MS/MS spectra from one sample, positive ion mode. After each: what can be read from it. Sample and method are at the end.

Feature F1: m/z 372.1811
372.178|23 = C21H26NO5+ (precursor)
354.170|100 = C21H24NO4+ (H2O lost)
354.119|10
340.138|4
323.127|46
322.144|28 = C20H20NO3+ (CH6O2 lost)
311.127|7 = C19H19O4+ (C2H7NO lost)
310.126|7
308.104|5
307.122|4
298.120|14 = C18H18O4+•
292.112|4
291.127|4
281.117|32 = C18H17O3+ (C3H9NO2 lost)
266.100|5
198.186|4
86.097|4
70.066|6 = C4H8N+
Result: C21H26NO5+; most likely C21H25NO5 as [M+H]+. No structure assigned. It comes off at 176 s.

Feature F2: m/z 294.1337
294.134|100 = C15H20NO5+ (precursor)
276.160|18
276.123|47 = C15H18NO4+ (H2O lost)
262.144|10
248.164|33
248.129|23 = C14H18NO3+ (CH2O2 lost)
230.118|10 = C14H16NO2+ (CH2O2 + H2O lost)
205.049|10 = C11H9O4+ (C4H11NO lost)
177.054|11 = C10H9O3+
159.044|14 = C10H7O2+
140.071|15 = C7H10NO2+
135.044|12 = C8H7O2+
127.112|24 = C8H15O+
109.101|35 = C8H13+
98.060|38 = C5H8NO+
72.081|51 = C4H10N+
70.066|18 = C4H8N+
67.055|10 = C5H7+
Result: C15H20NO5+; most likely C15H19NO5 as [M+H]+. No structure assigned. It comes off at 177 s.

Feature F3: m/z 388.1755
388.174|18 = C21H26NO6+ (precursor)
370.165|83 = C21H24NO5+ (H2O lost)
352.155|6 = C21H22NO4+ (2 H2O lost)
339.123|100 = C20H19O5+ (CH7NO lost)
325.143|22 = C20H21O4+ (CH5NO2 lost)
324.098|11
311.127|18
309.076|7
308.104|60 = C19H16O4+•
307.096|10 = C19H15O4+ (C2H11NO2 lost)
295.096|7 = C18H15O4+ (C3H11NO2 lost)
293.081|15 = C18H13O4+ (C3H13NO2 lost)
217.110|21 = C13H15NO2+•
206.081|10 = C11H12NO3+
204.102|11 = C12H14NO2+
191.094|32 = C11H13NO2+•
179.070|13 = C10H11O3+
151.075|8 = C9H11O2+
Result: C21H26NO6+; most likely C21H25NO6 as [M+H]+. No structure assigned. It comes off at 178 s.

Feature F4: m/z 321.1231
321.124|100 = C19H17N2O3+ (precursor)
304.166|2
303.159|2
303.113|11 = C19H15N2O2+ (H2O lost)
285.102|5 = C19H13N2O+ (2 H2O lost)
275.117|3 = C18H15N2O+ (CH2O2 lost)
257.107|4 = C18H13N2+ (CH2O2 + H2O lost)
191.070|30 = C11H11O3+
183.091|3 = C12H11N2+
182.084|34 = C12H10N2+•
133.101|2
121.101|2
114.103|4
109.101|3
107.085|3 = C8H11+
95.085|2 = C7H11+
95.049|2 = C6H7O+
81.070|3 = C6H9+
Result: Tentative composition C19H17N2O3+. It comes off at 179 s.

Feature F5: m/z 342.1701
342.169|73 = C20H24NO4+ (precursor)
325.144|100 = C20H21O4+ (NH3 lost)
310.120|9
294.125|49 = C19H18O3+•
293.117|10 = C19H17O3+ (CH7NO lost)
279.102|11 = C18H15O3+ (C2H9NO lost)
263.106|4
243.170|11
190.086|33 = C11H12NO2+
86.097|3
70.065|14 = C4H8N+
Result: Ion formula C20H24NO4+; adduct and structure open. It comes off at 179 s.

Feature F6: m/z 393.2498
393.250|74 = C20H33N4O4+ (precursor)
376.224|5 = C20H30N3O4+ (NH3 lost)
275.139|8 = C15H19N2O3+
249.160|7 = C14H21N2O2+
232.134|4 = C14H18NO2+
161.060|100 = C10H9O2+
120.102|12 = C5H14NO2+
114.103|5 = C5H12N3+
102.091|9 = C5H12NO+
Result: C20H33N4O4+; most likely C20H32N4O4 as [M+H]+. No structure assigned. Likely class: Cinnamic acids and derivatives. It comes off at 180 s.
Possible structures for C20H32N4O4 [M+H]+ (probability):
- 0.15 COc1ccc(C=CC(=O)NCCCCNC(=N)NCC(O)C(C)(C)O)cc1 (in silico)
- 0.85 other

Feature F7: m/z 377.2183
377.219|27 = C19H29N4O4+ (precursor)
360.192|6 = C19H26N3O4+ (NH3 lost)
359.208|100 = C19H27N4O3+ (H2O lost)
274.155|3
249.160|3
232.133|7 = C14H18NO2+
182.129|3
161.060|100 = C10H9O2+
114.103|5 = C5H12N3+
86.060|7 = C4H8NO+
Result: Ion formula C19H29N4O4+; adduct and structure open. It comes off at 180 s.
Possible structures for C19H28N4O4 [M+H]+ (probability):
- 0.12 COc1ccc(C=CC(=O)NCCCCNC(=O)C(N)CCC(N)=O)cc1 (in silico)
- 0.88 other

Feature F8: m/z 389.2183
389.219|24 = C20H29N4O4+ (precursor)
371.208|40 = C20H27N4O3+ (H2O lost)
291.181|5 = C15H23N4O2+ (C5H6O2 lost)
274.155|14 = C15H20N3O2+
232.133|14 = C14H18NO2+
231.149|5 = C14H19N2O+
211.156|6 = C10H19N4O+
205.097|4
194.129|6 = C10H16N3O+
188.071|7 = C11H10NO2+
161.060|100 = C10H9O2+
159.092|5 = C10H11N2+
115.086|4 = C5H11N2O+
114.103|22 = C5H12N3+
98.060|33 = C5H8NO+
86.097|9 = C5H12N+
72.081|6 = C4H10N+
70.065|11 = C4H8N+
Result: Ion formula C20H29N4O4+; adduct and structure open. It comes off at 181 s.

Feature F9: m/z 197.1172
197.117|81 = C11H17O3+ (precursor)
179.107|54 = C11H15O2+ (H2O lost)
161.096|12 = C11H13O+ (2 H2O lost)
151.112|19 = C10H15O+ (CH2O2 lost)
141.055|14 = C7H9O3+ (C4H8 lost)
137.096|59 = C9H13O+ (C2H4O2 lost)
135.117|15
133.101|26
113.060|100 = C6H9O2+ (C5H8O lost)
109.101|24 = C8H13+ (C3H4O3 lost)
109.065|17 = C7H9O+ (C4H8O2 lost)
107.086|16 = C8H11+ (C3H6O3 lost)
99.044|9 = C5H7O2+ (C6H10O lost)
95.049|11 = C6H7O+
93.070|11 = C7H9+
83.049|34 = C5H7O+
71.049|21 = C4H7O+
69.034|18 = C4H5O+
Result: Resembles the [M+H-H2O]+ spectrum of 3-hydroxy-4-decenoic acid (CCCCCC=CC(O)CC(=O)O, m/z 169.1223); the precursor differs by +CO. That gives C11H17O3+. The scaffold is a hypothesis. It comes off at 181 s.

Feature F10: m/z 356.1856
356.186|100 = C21H26NO4+ (precursor)
325.143|49 = C20H21O4+ (CH5N lost)
310.120|6 = C19H18O4+•
295.097|2
294.125|31 = C19H18O3+•
293.117|6
279.101|7 = C18H15O3+ (C3H11NO lost)
278.094|2
263.106|3
204.102|25
151.076|2
Result: Level 3: C21H25NO4 | [M+H]+ | Glaucine or isomer | COc1cc2c(cc1OC)-c1c(OC)c(OC)cc3c1C(C2)N(C)CC3. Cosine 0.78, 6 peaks. It comes off at 182 s.

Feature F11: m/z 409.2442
409.245|74 = C20H33N4O5+ (precursor)
392.218|7 = C20H30N3O5+ (NH3 lost)
275.139|6 = C15H19N2O3+
249.160|8 = C14H21N2O2+
232.133|6 = C14H18NO2+
161.060|100 = C10H9O2+
136.097|20 = C5H14NO3+
118.086|3
114.103|4
100.076|5 = C5H10NO+
Result: Ion formula C20H33N4O5+; adduct and structure open. It comes off at 183 s.

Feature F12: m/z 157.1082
157.109|93 = C6H13N4O+ (precursor)
142.078|12
129.070|3
115.087|33 = C5H11N2O+ (CH2N2 lost)
98.060|100 = C5H8NO+ (CH5N3 lost)
97.076|9 = C5H9N2+ (CH4N2O lost)
72.081|12 = C4H10N+ (C2H3N3O lost)
70.065|3
55.055|18 = C4H7+
Result: Ion formula C6H13N4O+; adduct and structure open. Possibly formed in the source. It comes off at 183 s.

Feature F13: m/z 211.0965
211.096|21 = C11H15O4+ (precursor)
193.086|18 = C11H13O3+ (H2O lost)
165.091|50 = C10H13O2+ (CH2O2 lost)
147.080|9 = C10H11O+ (CH2O2 + H2O lost)
121.101|19
119.086|100 = C9H11+ (C2H4O4 lost)
107.086|4 = C8H11+
105.070|3 = C8H9+
93.070|3 = C7H9+
Result: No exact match. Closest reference: a known compound, CC(C(=O)O)=C1CCC2(C)CCC(O)C(C)C2C1=O ([M+H]+ 267.1591), shifted by -56.0626 (-C4H8). Formula C11H14O4, [M+H]+. The link is tentative. It comes off at 190 s.

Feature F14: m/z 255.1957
255.195|43 = C15H27O3+ (precursor)
237.185|81 = C15H25O2+ (H2O lost)
219.174|35 = C15H23O+ (2 H2O lost)
219.139|22
191.179|21 = C14H23+ (CH2O2 + H2O lost)
161.096|26
139.112|33 = C9H15O+
135.117|23
123.117|23
121.101|35
113.096|20 = C7H13O+
109.101|29 = C8H13+
107.086|26 = C8H11+
97.101|25 = C7H13+
97.065|47 = C6H9O+
95.086|58 = C7H11+
81.070|51 = C6H9+
69.070|100 = C5H9+
Result: Ion formula C15H27O3+; adduct and structure open. It comes off at 192 s.

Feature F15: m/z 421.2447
421.245|100 = C21H33N4O5+ (precursor)
389.219|77 = C20H29N4O4+ (CH4O lost)
315.182|27 = C17H23N4O2+
232.133|17 = C14H18NO2+
229.166|6 = C10H21N4O2+
212.140|5 = C10H18N3O2+
161.060|93 = C10H9O2+
158.093|6 = C6H12N3O2+
155.129|14 = C7H15N4+
138.103|7 = C7H12N3+
84.056|8 = C3H6N3+
72.081|3
70.065|5 = C4H8N+
Result: C21H33N4O5+; most likely C21H32N4O5 as [M+H]+. No structure assigned. It comes off at 194 s.

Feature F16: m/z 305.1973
305.198|19 = C16H25N4O2+ (precursor)
288.171|4
232.133|6 = C14H18NO2+ (C2H7N3 lost)
231.150|5
161.060|54 = C10H9O2+
157.109|5 = C6H13N4O+
135.044|22 = C8H7O2+
131.129|13 = C5H15N4+
129.102|4 = C6H13N2O+
128.118|9 = C6H14N3+
128.082|100 = C5H10N3O+
114.103|11 = C5H12N3+
112.087|5 = C5H10N3+
98.060|3
86.060|16 = C4H8NO+
72.081|15 = C4H10N+
70.065|19 = C4H8N+
60.056|11
Result: Tentative composition C16H25N4O2+. It comes off at 194 s.

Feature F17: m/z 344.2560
326.233|5
245.186|5 = C12H25N2O3+ (C5H9NO lost)
199.144|26 = C10H19N2O2+
171.149|73 = C9H19N2O+
146.118|34 = C7H16NO2+
109.101|5 = C8H13+
86.097|21 = C5H12N+
72.081|100 = C4H10N+
60.045|7 = C2H6NO+
Result: C17H34N3O4+; most likely C17H33N3O4 as [M+H]+. No structure assigned. Likely class: Polypeptides. It comes off at 196 s.
Possible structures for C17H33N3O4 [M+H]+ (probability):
- 0.10 CCC(C)C(NC(=O)C(NC(=O)C(N)C(C)C)C(C)C)C(=O)OC (in silico)
- 0.90 other

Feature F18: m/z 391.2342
391.234|57 = C20H31N4O4+ (precursor)
374.208|4
373.223|5 = C20H29N4O3+ (H2O lost)
291.181|13 = C15H23N4O2+
274.155|11 = C15H20N3O2+
249.160|4 = C14H21N2O2+
232.133|7 = C14H18NO2+
231.149|4 = C14H19N2O+
161.060|100 = C10H9O2+
118.086|3
115.087|5 = C5H11N2O+
114.103|9 = C5H12N3+
100.076|6 = C5H10NO+
Result: C20H31N4O4+; most likely C20H30N4O4 as [M+H]+. No structure assigned. It comes off at 198 s.
Possible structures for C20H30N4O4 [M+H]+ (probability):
- 0.15 COc1ccc(C=CC(=O)NCCCCNC(=N)NCC2OC2(C)CO)cc1 (in silico)
- 0.85 other

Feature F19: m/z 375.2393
375.239|37 = C20H31N4O3+ (precursor)
274.155|14 = C15H20N3O2+
249.160|6 = C14H21N2O2+
232.133|7 = C14H18NO2+
231.149|7 = C14H19N2O+
161.060|100 = C10H9O2+
115.087|9 = C5H11N2O+
114.103|18 = C5H12N3+
Result: C20H31N4O3+; most likely C20H30N4O3 as [M+H]+. No structure assigned. Likely class: Cinnamic acids and derivatives. It comes off at 200 s.
Possible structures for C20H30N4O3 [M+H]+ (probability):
- 0.12 COc1ccc(C=CC(=O)NCCCCNC(=N)NCC2OC2(C)C)cc1 (in silico)
- 0.03 COc1ccc(C=CC(=O)NCCCCNC(=N)NCC=C(C)CO)cc1 (in silico)
- 0.85 other

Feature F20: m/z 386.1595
386.160|100 = C21H24NO6+ (precursor)
369.157|36 = C21H23NO5+•
368.149|60 = C21H22NO5+ (H2O lost)
354.134|77 = C20H20NO5+ (CH4O lost)
352.156|5
341.162|19 = C20H23NO4+•
340.156|6
338.139|38 = C20H20NO4+ (CH4O2 lost)
327.123|3
326.139|5 = C19H20NO4+ (C2H4O2 lost)
314.138|12 = C18H20NO4+ (C3H4O2 lost)
311.128|9 = C19H19O4+ (C2H5NO2 lost)
310.143|3 = C19H20NO3+ (C2H4O3 lost)
285.112|5 = C17H17O4+
220.097|36 = C12H14NO3+
204.102|47 = C12H14NO2+
167.070|5 = C9H11O3+
70.065|3 = C4H8N+
Result: Ion formula C21H24NO6+; adduct and structure open. It comes off at 202 s.

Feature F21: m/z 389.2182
389.218|51 = C20H29N4O4+ (precursor)
372.192|4
291.181|4
274.155|12 = C15H20N3O2+
249.160|3
232.133|6 = C14H18NO2+
231.149|7 = C14H19N2O+
212.139|4
161.060|100 = C10H9O2+
116.071|9 = C5H10NO2+
115.087|6 = C5H11N2O+
114.103|12 = C5H12N3+
98.060|3
Result: C20H29N4O4+; most likely C20H28N4O4 as [M+H]+. No structure assigned. It comes off at 203 s.

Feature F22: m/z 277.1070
277.107|100 = C15H17O5+ (precursor)
262.084|36 = C14H14O5+•
259.133|29
234.089|25 = C13H14O4+•
219.102|13 = C13H15O3+ (C2H2O2 lost)
213.128|18
195.065|18 = C10H11O4+ (C5H6O lost)
175.075|24 = C11H11O2+
172.088|33 = C12H12O+•
161.096|13 = C11H13O+
149.096|15 = C10H13O+
121.101|14
119.086|13 = C9H11+
109.101|15 = C8H13+
107.086|21 = C8H11+
95.086|15 = C7H11+
93.070|14 = C7H9+
81.070|17 = C6H9+
Result: Ion formula C15H17O5+; adduct and structure open. It comes off at 205 s.

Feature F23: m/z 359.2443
359.245|100 = C20H31N4O2+ (precursor)
342.218|37 = C20H28N3O2+ (NH3 lost)
288.171|7 = C16H22N3O2+ (C4H9N lost)
214.163|6
201.127|5 = C14H17O+
186.168|18
185.165|16 = C10H21N2O+
180.113|50 = C9H14N3O+
161.060|20 = C10H9O2+
146.118|10 = C7H16NO2+
138.091|8 = C8H12NO+
126.066|6 = C5H8N3O+
114.103|34 = C5H12N3+
87.100|15
86.097|41 = C5H12N+
84.045|23 = C4H6NO+
72.081|30 = C4H10N+
70.065|33 = C4H8N+
Result: Tentative composition C20H31N4O2+. It comes off at 212 s.

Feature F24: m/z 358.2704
245.186|5 = C12H25N2O3+
213.160|22
185.165|62 = C10H21N2O+
162.063|6
161.060|7
146.118|26 = C7H16NO2+
86.097|100 = C5H12N+
84.081|4 = C5H10N+
72.081|29 = C4H10N+
70.066|3 = C4H8N+
Result: Level 3: related to the [M+H]+ ion of H-Leu-Ile-OH, CCC(C)C(NC(=O)C(N)CC(C)C)C(=O)O, with +C6H11NO (+113.0841 Da). Ion C18H36N3O4+, neutral C18H35N3O4. The scaffold is a hypothesis. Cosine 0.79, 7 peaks. It comes off at 212 s.

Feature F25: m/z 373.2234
373.224|30 = C20H29N4O3+ (precursor)
355.213|9 = C20H27N4O2+ (H2O lost)
274.155|7 = C15H20N3O2+ (C5H9NO lost)
232.133|8 = C14H18NO2+
231.149|6 = C14H19N2O+
196.144|7 = C10H18N3O+
167.060|6 = C11H7N2+
166.058|8
165.055|10 = C9H9O3+
161.060|100 = C10H9O2+
115.087|4
114.103|8 = C5H12N3+
82.065|14 = C5H8N+
70.065|19 = C4H8N+
Result: Tentative composition C20H29N4O3+. It comes off at 213 s.

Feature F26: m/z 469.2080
469.212|6 = C24H29N4O6+ (precursor)
451.196|17
434.171|5 = C24H24N3O5+ (H2O + NH3 lost)
392.150|4
338.102|5 = C19H16NO5+
334.118|4 = C19H16N3O3+
302.102|4
135.044|19 = C8H7O2+
131.129|100 = C5H15N4+
121.101|4
114.103|47 = C5H12N3+
112.087|4
107.086|4
97.076|9 = C5H9N2+
95.086|5 = C7H11+
72.081|47 = C4H10N+
70.065|14 = C4H8N+
60.056|20
Result: C24H29N4O6+; most likely C24H28N4O6 as [M+H]+. No structure assigned. It comes off at 215 s.

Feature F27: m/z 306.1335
306.133|29 = C16H20NO5+ (precursor)
288.123|93 = C16H18NO4+ (H2O lost)
235.060|6 = C12H11O5+ (C4H9N lost)
217.050|16 = C12H9O4+ (C4H11NO lost)
175.039|61 = C10H7O3+
149.023|20 = C8H5O3+
109.101|4
107.085|3
105.070|7 = C8H9+
98.060|5 = C5H8NO+
95.086|5 = C7H11+
85.028|3
81.070|4 = C6H9+
72.081|100 = C4H10N+
70.065|3
Result: C16H20NO5+; most likely C16H19NO5 as [M+H]+. No structure assigned. It comes off at 216 s.

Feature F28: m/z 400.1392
400.138|42 = C21H22NO7+ (precursor)
383.136|12 = C21H21NO6+•
382.129|7 = C21H20NO6+ (H2O lost)
372.144|16 = C20H22NO6+ (CO lost)
366.136|9
355.141|100 = C20H21NO5+•
354.134|57 = C20H20NO5+ (CH2O2 lost)
340.118|15 = C19H18NO5+ (C2H4O2 lost)
338.274|24
338.139|6 = C20H20NO4+ (CH2O3 lost)
327.146|6
324.122|6 = C19H18NO4+ (C2H4O3 lost)
308.127|12 = C19H18NO3+ (C2H4O4 lost)
220.097|18 = C12H14NO3+
217.086|4 = C13H13O3+
156.138|11
95.086|5 = C7H11+
70.066|6 = C4H8N+
Result: Ion formula C21H22NO7+; adduct and structure open. It comes off at 216 s.

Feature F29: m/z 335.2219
335.223|94 = C20H31O4+ (precursor)
317.211|100 = C20H29O3+ (H2O lost)
299.201|41
151.075|62 = C9H11O2+
145.101|40 = C11H13+
133.101|53
123.117|67
123.080|40 = C8H11O+
123.044|46 = C7H7O2+
121.101|52
119.086|45 = C9H11+
109.101|61 = C8H13+
109.065|39 = C7H9O+
107.086|55 = C8H11+
95.086|86 = C7H11+
93.070|44 = C7H9+
81.070|57 = C6H9+
69.070|45 = C5H9+
Result: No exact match. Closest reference: FA 18:3;O2 ([M+H-H2O]+ 293.2111), shifted by +42.0106 (+C2H2O). Ion formula C20H31O4+. The link is tentative. It comes off at 220 s.

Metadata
Source given for the study: environmental samples
Instrument: Q Exactive
Preparation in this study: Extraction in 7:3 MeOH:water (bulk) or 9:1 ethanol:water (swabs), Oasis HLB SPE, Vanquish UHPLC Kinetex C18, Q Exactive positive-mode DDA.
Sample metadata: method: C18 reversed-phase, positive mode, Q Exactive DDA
Dataset: Earth Microbiome Project - EMP500 - Metabolomics v2 - Q-Exactive
